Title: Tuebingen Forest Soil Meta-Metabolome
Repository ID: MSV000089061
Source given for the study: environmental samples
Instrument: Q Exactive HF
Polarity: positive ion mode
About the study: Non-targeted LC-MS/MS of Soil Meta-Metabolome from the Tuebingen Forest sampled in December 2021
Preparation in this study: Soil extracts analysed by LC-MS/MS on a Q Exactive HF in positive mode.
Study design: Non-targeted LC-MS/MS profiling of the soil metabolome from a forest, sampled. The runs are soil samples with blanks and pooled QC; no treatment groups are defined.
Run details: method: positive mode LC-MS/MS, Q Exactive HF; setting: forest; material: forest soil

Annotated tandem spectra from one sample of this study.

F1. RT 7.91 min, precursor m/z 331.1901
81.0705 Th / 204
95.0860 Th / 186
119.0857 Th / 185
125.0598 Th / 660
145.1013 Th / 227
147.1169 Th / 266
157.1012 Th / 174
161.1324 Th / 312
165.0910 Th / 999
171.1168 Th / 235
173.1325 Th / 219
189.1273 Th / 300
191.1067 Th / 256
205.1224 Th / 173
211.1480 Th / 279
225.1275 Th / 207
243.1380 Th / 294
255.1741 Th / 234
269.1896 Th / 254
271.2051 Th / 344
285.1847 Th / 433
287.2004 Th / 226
Composition C20H27O4+; not identified further. Confidence 0.99.

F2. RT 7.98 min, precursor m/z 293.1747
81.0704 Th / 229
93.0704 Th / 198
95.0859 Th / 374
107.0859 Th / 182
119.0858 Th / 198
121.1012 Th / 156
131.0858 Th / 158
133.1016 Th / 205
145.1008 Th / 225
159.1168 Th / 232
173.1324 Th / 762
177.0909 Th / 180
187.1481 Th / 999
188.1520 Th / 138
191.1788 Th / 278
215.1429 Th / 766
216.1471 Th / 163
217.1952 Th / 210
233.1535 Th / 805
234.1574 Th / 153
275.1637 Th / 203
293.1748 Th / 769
Likely formula C17H24O4 ([M+H]+, ion C17H25O4+). Confidence 0.97.
Candidates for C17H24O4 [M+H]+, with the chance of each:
COC(=O)C1(C)CCCC2(C)C3=C(CCC12)COC(=O)C3 0.21
CC1CC2OC(=O)C3(C)CCCC(C)(C23)C12CCC(=O)O2 0.03
not listed 0.76

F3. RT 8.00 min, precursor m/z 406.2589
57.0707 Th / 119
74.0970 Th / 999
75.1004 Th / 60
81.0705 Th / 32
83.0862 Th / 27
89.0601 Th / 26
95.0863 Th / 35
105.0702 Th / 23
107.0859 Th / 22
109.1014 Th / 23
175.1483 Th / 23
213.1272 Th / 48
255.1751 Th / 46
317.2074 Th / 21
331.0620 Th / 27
Composition C23H36NO5+; not identified further. Another ion of the same compound would help confirm this. Confidence 0.96.

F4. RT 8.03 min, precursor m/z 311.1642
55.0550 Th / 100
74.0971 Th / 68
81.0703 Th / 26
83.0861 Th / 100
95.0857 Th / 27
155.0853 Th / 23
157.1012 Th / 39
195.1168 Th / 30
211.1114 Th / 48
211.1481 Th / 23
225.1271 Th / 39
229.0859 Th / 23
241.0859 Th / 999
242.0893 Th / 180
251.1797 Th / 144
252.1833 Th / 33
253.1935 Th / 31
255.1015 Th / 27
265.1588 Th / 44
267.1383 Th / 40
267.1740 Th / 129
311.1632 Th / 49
Composition C20H23O3+; not identified further. Confidence 0.97.

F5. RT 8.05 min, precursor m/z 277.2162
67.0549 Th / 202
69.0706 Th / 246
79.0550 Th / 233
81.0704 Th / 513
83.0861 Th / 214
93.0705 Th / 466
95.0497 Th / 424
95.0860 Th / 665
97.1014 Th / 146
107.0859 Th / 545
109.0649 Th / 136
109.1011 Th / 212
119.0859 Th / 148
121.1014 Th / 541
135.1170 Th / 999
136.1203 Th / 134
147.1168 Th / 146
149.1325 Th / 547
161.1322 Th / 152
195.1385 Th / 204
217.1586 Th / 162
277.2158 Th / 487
Composition C18H29O2+; not identified further. Confidence 1.00.
